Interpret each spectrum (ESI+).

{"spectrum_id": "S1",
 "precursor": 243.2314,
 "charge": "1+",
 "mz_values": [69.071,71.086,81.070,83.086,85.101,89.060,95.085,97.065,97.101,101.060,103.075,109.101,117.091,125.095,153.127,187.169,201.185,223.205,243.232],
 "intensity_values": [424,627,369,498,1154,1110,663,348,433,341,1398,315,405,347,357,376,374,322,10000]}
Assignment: Composition C15H31O2+; not identified further. Estimated probability 1.00. RT 1054 s.
Assigned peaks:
- m/z 69.071 C5H9+
- m/z 71.086 C5H11+
- m/z 81.070 C6H9+
- m/z 83.086 C6H11+
- m/z 85.101 C6H13+
- m/z 95.085 C7H11+
- m/z 97.065 C6H9O+
- m/z 97.101 C7H13+
- m/z 101.060 C5H9O2+
- m/z 103.075 C5H11O2+
- m/z 109.101 C8H13+
- m/z 117.091 C6H13O2+
- m/z 125.095 C8H13O+
- m/z 187.169 C11H23O2+ (loss of C4H8)
- m/z 201.185 C12H25O2+ (loss of C3H6)
- m/z 243.232 precursor

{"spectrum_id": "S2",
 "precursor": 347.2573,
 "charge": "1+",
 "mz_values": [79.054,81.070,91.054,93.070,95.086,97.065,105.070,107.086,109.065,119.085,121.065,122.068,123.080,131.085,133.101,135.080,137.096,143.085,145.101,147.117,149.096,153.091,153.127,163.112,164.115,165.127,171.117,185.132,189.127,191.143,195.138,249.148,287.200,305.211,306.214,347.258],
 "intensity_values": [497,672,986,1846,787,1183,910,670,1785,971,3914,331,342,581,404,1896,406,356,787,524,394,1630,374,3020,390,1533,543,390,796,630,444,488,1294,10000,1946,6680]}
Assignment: Composition C22H35O3+; not identified further. Estimated probability 0.98. RT 939 s.
Assigned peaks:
- m/z 79.054 C6H7+
- m/z 81.070 C6H9+
- m/z 91.054 C7H7+
- m/z 93.070 C7H9+
- m/z 95.086 C7H11+
- m/z 97.065 C6H9O+
- m/z 105.070 C8H9+
- m/z 107.086 C8H11+
- m/z 109.065 C7H9O+
- m/z 119.085 C9H11+
- m/z 121.065 C8H9O+
- m/z 131.085 C10H11+
- m/z 133.101 C10H13+
- m/z 135.080 C9H11O+
- m/z 137.096 C9H13O+
- m/z 145.101 C11H13+
- m/z 147.117 C11H15+
- m/z 153.091 C9H13O2+
- m/z 163.112 C11H15O+
- m/z 165.127 C11H17O+
- m/z 171.117 C13H15+
- m/z 189.127 C13H17O+
- m/z 191.143 C13H19O+
- m/z 195.138 C12H19O2+
- m/z 249.148 C15H21O3+ (loss of C7H14)
- m/z 287.200 C19H27O2+ (loss of C3H8O)
- m/z 305.211 C19H29O3+ (loss of C3H6)
- m/z 347.258 precursor

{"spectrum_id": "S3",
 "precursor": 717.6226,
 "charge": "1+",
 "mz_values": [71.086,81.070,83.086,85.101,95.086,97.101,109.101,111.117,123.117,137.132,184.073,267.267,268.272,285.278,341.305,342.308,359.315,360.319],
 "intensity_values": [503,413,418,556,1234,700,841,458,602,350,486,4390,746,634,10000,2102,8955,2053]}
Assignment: Composition C42H85O8+; not identified further. Likely class: Glycerolipids. Estimated probability 1.00. RT 938 s.
Assigned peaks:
- m/z 71.086 C5H11+
- m/z 81.070 C6H9+
- m/z 83.086 C6H11+
- m/z 85.101 C6H13+
- m/z 95.086 C7H11+
- m/z 97.101 C7H13+
- m/z 109.101 C8H13+
- m/z 111.117 C8H15+
- m/z 123.117 C9H15+
- m/z 267.267 C18H35O+
- m/z 285.278 C18H37O2+
- m/z 341.305 C21H41O3+
- m/z 359.315 C21H43O4+

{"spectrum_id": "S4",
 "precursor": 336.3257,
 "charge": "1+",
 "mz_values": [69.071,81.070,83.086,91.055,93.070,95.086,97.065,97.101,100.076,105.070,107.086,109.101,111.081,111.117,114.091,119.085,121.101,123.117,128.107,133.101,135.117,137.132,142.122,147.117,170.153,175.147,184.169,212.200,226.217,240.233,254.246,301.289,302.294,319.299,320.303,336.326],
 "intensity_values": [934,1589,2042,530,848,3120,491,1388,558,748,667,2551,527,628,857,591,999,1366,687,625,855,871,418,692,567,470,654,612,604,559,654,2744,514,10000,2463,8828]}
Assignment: Composition C22H42NO+; not identified further. Estimated probability 0.98. RT 953 s.
Assigned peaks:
- m/z 69.071 C5H9+
- m/z 81.070 C6H9+
- m/z 83.086 C6H11+
- m/z 91.055 C7H7+
- m/z 93.070 C7H9+
- m/z 95.086 C7H11+
- m/z 97.065 C6H9O+
- m/z 97.101 C7H13+
- m/z 100.076 C5H10NO+
- m/z 105.070 C8H9+
- m/z 107.086 C8H11+
- m/z 109.101 C8H13+
- m/z 111.081 C7H11O+
- m/z 111.117 C8H15+
- m/z 114.091 C6H12NO+
- m/z 119.085 C9H11+
- m/z 121.101 C9H13+
- m/z 123.117 C9H15+
- m/z 128.107 C7H14NO+
- m/z 133.101 C10H13+
- m/z 135.117 C10H15+
- m/z 137.132 C10H17+
- m/z 142.122 C8H16NO+
- m/z 147.117 C11H15+
- m/z 170.153 C10H20NO+
- m/z 175.147 C13H19+
- m/z 184.169 C11H22NO+
- m/z 212.200 C13H26NO+
- m/z 226.217 C14H28NO+
- m/z 240.233 C15H30NO+ (loss of C7H12)
- m/z 254.246 C16H32NO+ (loss of C6H10)
- m/z 301.289 C22H37+ (loss of H2O + NH3)
- m/z 319.299 C22H39O+ (loss of NH3)
- m/z 336.326 precursor

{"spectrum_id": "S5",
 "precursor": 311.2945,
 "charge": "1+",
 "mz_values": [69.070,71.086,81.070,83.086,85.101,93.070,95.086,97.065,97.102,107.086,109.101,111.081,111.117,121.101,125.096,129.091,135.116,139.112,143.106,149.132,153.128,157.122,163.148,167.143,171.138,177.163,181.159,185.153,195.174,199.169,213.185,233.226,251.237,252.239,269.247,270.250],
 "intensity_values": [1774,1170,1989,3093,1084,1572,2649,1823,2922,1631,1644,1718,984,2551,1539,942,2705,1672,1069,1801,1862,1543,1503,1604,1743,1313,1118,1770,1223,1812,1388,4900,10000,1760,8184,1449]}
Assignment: Composition C20H39O2+; not identified further. Likely class: Fatty Acyls. Estimated probability 0.98. RT 1060 s.
Assigned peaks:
- m/z 69.070 C5H9+
- m/z 71.086 C5H11+
- m/z 81.070 C6H9+
- m/z 83.086 C6H11+
- m/z 85.101 C6H13+
- m/z 93.070 C7H9+
- m/z 95.086 C7H11+
- m/z 97.065 C6H9O+
- m/z 97.102 C7H13+
- m/z 107.086 C8H11+
- m/z 109.101 C8H13+
- m/z 111.081 C7H11O+
- m/z 111.117 C8H15+
- m/z 121.101 C9H13+
- m/z 125.096 C8H13O+
- m/z 129.091 C7H13O2+
- m/z 135.116 C10H15+
- m/z 139.112 C9H15O+
- m/z 143.106 C8H15O2+
- m/z 149.132 C11H17+
- m/z 153.128 C10H17O+
- m/z 157.122 C9H17O2+
- m/z 163.148 C12H19+
- m/z 167.143 C11H19O+
- m/z 171.138 C10H19O2+
- m/z 181.159 C12H21O+
- m/z 185.153 C11H21O2+
- m/z 195.174 C13H23O+
- m/z 199.169 C12H23O2+
- m/z 213.185 C13H25O2+ (loss of C7H14)
- m/z 233.226 C17H29+ (loss of C3H10O2)
- m/z 251.237 C17H31O+ (loss of C3H8O)
- m/z 269.247 C17H33O2+ (loss of C3H6)

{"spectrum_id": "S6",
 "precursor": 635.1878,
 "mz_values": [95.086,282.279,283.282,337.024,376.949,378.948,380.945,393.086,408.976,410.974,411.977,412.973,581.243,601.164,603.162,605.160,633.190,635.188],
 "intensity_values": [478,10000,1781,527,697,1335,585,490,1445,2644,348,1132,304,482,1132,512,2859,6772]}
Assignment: No annotation. RT 932 s.

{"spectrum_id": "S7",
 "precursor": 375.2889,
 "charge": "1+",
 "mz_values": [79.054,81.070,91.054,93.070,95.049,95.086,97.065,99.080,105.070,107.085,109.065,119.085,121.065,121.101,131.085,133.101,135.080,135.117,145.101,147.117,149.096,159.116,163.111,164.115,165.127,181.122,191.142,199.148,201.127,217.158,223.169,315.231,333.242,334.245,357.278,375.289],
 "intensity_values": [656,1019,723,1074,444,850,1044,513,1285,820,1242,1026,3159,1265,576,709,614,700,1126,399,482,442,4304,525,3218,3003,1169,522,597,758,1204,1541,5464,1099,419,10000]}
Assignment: Ion formula probably C24H39O3+. Estimated probability 0.89. RT 996 s.
Assigned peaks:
- m/z 79.054 C6H7+
- m/z 81.070 C6H9+
- m/z 91.054 C7H7+
- m/z 93.070 C7H9+
- m/z 95.049 C6H7O+
- m/z 95.086 C7H11+
- m/z 97.065 C6H9O+
- m/z 99.080 C6H11O+
- m/z 105.070 C8H9+
- m/z 107.085 C8H11+
- m/z 109.065 C7H9O+
- m/z 119.085 C9H11+
- m/z 121.065 C8H9O+
- m/z 121.101 C9H13+
- m/z 131.085 C10H11+
- m/z 133.101 C10H13+
- m/z 135.080 C9H11O+
- m/z 135.117 C10H15+
- m/z 145.101 C11H13+
- m/z 147.117 C11H15+
- m/z 149.096 C10H13O+
- m/z 159.116 C12H15+
- m/z 163.111 C11H15O+
- m/z 165.127 C11H17O+
- m/z 181.122 C11H17O2+
- m/z 191.142 C13H19O+
- m/z 199.148 C15H19+
- m/z 201.127 C14H17O+
- m/z 217.158 C15H21O+
- m/z 223.169 C14H23O2+
- m/z 315.231 C21H31O2+ (loss of C3H8O)
- m/z 333.242 C21H33O3+ (loss of C3H6)
- m/z 357.278 C24H37O2+ (loss of H2O)
- m/z 375.289 precursor

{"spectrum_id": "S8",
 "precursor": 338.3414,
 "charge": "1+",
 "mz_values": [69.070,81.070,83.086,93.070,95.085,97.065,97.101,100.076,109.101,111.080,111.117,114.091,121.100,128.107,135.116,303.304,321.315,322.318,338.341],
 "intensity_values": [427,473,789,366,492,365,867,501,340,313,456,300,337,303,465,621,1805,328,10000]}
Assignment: Lipid FA 22:1 amide (C22H43NO, [M+H]+); chains and positions are not fixed. Estimated probability 0.95. RT 1043 s.
Assigned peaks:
- m/z 69.070 C5H9+
- m/z 81.070 C6H9+
- m/z 83.086 C6H11+
- m/z 93.070 C7H9+
- m/z 95.085 C7H11+
- m/z 97.065 C6H9O+
- m/z 97.101 C7H13+
- m/z 100.076 C5H10NO+
- m/z 109.101 C8H13+
- m/z 111.080 C7H11O+
- m/z 111.117 C8H15+
- m/z 114.091 C6H12NO+
- m/z 121.100 C9H13+
- m/z 128.107 C7H14NO+
- m/z 135.116 C10H15+
- m/z 303.304 C22H39+ (loss of H2O + NH3)
- m/z 321.315 C22H41O+ (loss of NH3)
- m/z 338.341 precursor

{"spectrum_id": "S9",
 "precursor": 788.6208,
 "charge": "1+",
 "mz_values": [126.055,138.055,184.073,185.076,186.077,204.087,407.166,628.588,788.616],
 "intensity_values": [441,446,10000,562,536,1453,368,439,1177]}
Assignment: phosphatidylcholine; PC 36:1; C44H86NO8P; [M+H]+. RT 1476 s.
Assigned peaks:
- m/z 126.055 C6H8NO2+
- m/z 138.055 C7H8NO2+
- m/z 184.073 C5H15NO4P+
- m/z 204.087 C8H14NO5+
- m/z 628.588 C38H78NO5+
- m/z 788.616 precursor

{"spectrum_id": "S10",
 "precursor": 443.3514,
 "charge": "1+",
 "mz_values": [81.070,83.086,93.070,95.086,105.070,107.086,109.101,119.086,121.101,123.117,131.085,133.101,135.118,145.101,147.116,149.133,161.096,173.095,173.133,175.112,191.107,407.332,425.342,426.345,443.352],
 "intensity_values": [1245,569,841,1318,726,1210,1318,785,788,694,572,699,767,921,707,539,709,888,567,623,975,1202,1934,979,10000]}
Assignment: Composition C29H47O3+; not identified further. Estimated probability 0.99. RT 976 s.
Assigned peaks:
- m/z 81.070 C6H9+
- m/z 83.086 C6H11+
- m/z 93.070 C7H9+
- m/z 95.086 C7H11+
- m/z 105.070 C8H9+
- m/z 107.086 C8H11+
- m/z 109.101 C8H13+
- m/z 119.086 C9H11+
- m/z 121.101 C9H13+
- m/z 123.117 C9H15+
- m/z 131.085 C10H11+
- m/z 133.101 C10H13+
- m/z 135.118 C10H15+
- m/z 145.101 C11H13+
- m/z 147.116 C11H15+
- m/z 149.133 C11H17+
- m/z 161.096 C11H13O+
- m/z 173.095 C12H13O+
- m/z 173.133 C13H17+
- m/z 175.112 C12H15O+
- m/z 191.107 C12H15O2+
- m/z 407.332 C29H43O+ (loss of 2 H2O)
- m/z 425.342 C29H45O2+ (loss of H2O)
- m/z 443.352 precursor

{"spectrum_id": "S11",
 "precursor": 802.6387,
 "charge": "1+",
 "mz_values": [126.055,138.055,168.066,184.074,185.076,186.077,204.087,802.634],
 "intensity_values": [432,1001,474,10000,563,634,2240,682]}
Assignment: Ion C45H89NO8P+, likely [M+H]+ of C45H88NO8P; structure open. Estimated probability 0.94. RT 1480 s.
Assigned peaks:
- m/z 126.055 C6H8NO2+
- m/z 138.055 C7H8NO2+
- m/z 168.066 C8H10NO3+
- m/z 184.074 C5H15NO4P+
- m/z 204.087 C8H14NO5+
- m/z 802.634 precursor

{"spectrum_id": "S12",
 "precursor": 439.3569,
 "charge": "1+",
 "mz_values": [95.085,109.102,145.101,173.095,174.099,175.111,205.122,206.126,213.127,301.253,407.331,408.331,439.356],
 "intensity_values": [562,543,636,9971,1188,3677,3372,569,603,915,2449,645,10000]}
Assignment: Composition C30H47O2+; not identified further. Likely class: Steroids and steroid derivatives. Estimated probability 0.98. RT 1041 s.
Candidates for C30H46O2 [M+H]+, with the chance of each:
- COC1CCC2(C)C(=CC(=O)C3=C2CCC2(C)C3CCC2C(C)CCC(C)C2CC2C)C1 (in silico): 0.08
- CCC(C=CC(C)C1CCC2C3=C(CCC21C)C1(C)CCC(OC)CC1=CC3=O)C(C)C (in silico): 0.03
- none of these: 0.89
Assigned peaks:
- m/z 95.085 C7H11+
- m/z 109.102 C8H13+
- m/z 145.101 C11H13+
- m/z 173.095 C12H13O+
- m/z 175.111 C12H15O+
- m/z 205.122 C13H17O2+
- m/z 213.127 C15H17O+
- m/z 301.253 C21H33O+
- m/z 407.331 C29H43O+ (loss of CH4O)
- m/z 439.356 precursor

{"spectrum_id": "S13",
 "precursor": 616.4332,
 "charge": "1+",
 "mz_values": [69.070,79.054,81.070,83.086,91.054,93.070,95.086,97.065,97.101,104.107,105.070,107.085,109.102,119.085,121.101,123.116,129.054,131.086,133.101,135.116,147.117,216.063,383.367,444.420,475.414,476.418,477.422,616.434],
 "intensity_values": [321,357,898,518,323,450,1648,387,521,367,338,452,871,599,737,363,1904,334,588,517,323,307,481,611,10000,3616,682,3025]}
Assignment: Composition C33H63NO7P+; not identified further. Estimated probability 0.97. RT 970 s.
Assigned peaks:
- m/z 81.070 C6H9+
- m/z 83.086 C6H11+
- m/z 93.070 C7H9+
- m/z 95.086 C7H11+
- m/z 97.101 C7H13+
- m/z 107.085 C8H11+
- m/z 109.102 C8H13+
- m/z 119.085 C9H11+
- m/z 121.101 C9H13+
- m/z 129.054 C6H9O3+
- m/z 133.101 C10H13+
- m/z 135.116 C10H15+
- m/z 383.367 C28H47+
- m/z 444.420 C30H54NO+
- m/z 475.414 C31H55O3+
- m/z 616.434 precursor

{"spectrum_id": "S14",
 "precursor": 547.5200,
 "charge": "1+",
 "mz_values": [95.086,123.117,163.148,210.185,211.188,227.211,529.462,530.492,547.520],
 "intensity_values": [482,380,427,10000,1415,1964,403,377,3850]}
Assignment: The ion is best explained as C35H67N2O2+. RT 1093 s.
Assigned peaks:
- m/z 95.086 C7H11+
- m/z 163.148 C12H19+
- m/z 210.185 C13H24NO+
- m/z 227.211 C13H27N2O+
- m/z 547.520 precursor

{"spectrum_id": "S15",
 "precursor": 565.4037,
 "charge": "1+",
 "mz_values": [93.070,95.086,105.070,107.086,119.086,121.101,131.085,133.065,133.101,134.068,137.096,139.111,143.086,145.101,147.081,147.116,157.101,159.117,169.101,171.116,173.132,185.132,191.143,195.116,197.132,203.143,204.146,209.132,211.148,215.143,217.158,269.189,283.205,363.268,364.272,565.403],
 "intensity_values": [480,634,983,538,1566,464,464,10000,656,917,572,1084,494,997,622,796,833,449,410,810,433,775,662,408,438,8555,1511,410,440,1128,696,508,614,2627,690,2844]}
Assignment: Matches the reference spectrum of Canthaxanthin (Euglenanone). Formula C40H52O2, ion [M+H]+, structure CC(C=CC=C(C)C=CC1=C(C)C(=O)CCC1(C)C)=CC=CC=C(C)C=CC=C(C)C=CC1=C(C)C(=O)CCC1(C)C. Isomers are not excluded. RT 1069 s.
Assigned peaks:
- m/z 93.070 C7H9+
- m/z 95.086 C7H11+
- m/z 105.070 C8H9+
- m/z 107.086 C8H11+
- m/z 119.086 C9H11+
- m/z 121.101 C9H13+
- m/z 131.085 C10H11+
- m/z 133.065 C9H9O+
- m/z 133.101 C10H13+
- m/z 137.096 C9H13O+
- m/z 139.111 C9H15O+
- m/z 143.086 C11H11+
- m/z 145.101 C11H13+
- m/z 147.081 C10H11O+
- m/z 147.116 C11H15+
- m/z 157.101 C12H13+
- m/z 159.117 C12H15+
- m/z 169.101 C13H13+
- m/z 171.116 C13H15+
- m/z 173.132 C13H17+
- m/z 185.132 C14H17+
- m/z 191.143 C13H19O+
- m/z 195.116 C15H15+
- m/z 197.132 C15H17+
- m/z 203.143 C14H19O+
- m/z 209.132 C16H17+
- m/z 211.148 C16H19+
- m/z 215.143 C15H19O+
- m/z 565.403 precursor

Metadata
Sample origin: Pseudoceratina (sponge)
Preparation in this study: Freeze-dried sponge tissue extracted in dichloromethane-methanol 1:1, resuspended in methanol; C18 reversed-phase UPLC, Bruker ImpactII Qq-TOF, positive ESI, data-dependent MS/MS.
Run details: method: C18 reversed phase, positive ESI, Bruker ImpactII Qq-TOF; extract: dichloromethane-methanol (1:1); material: frozen sponge tissue
Title: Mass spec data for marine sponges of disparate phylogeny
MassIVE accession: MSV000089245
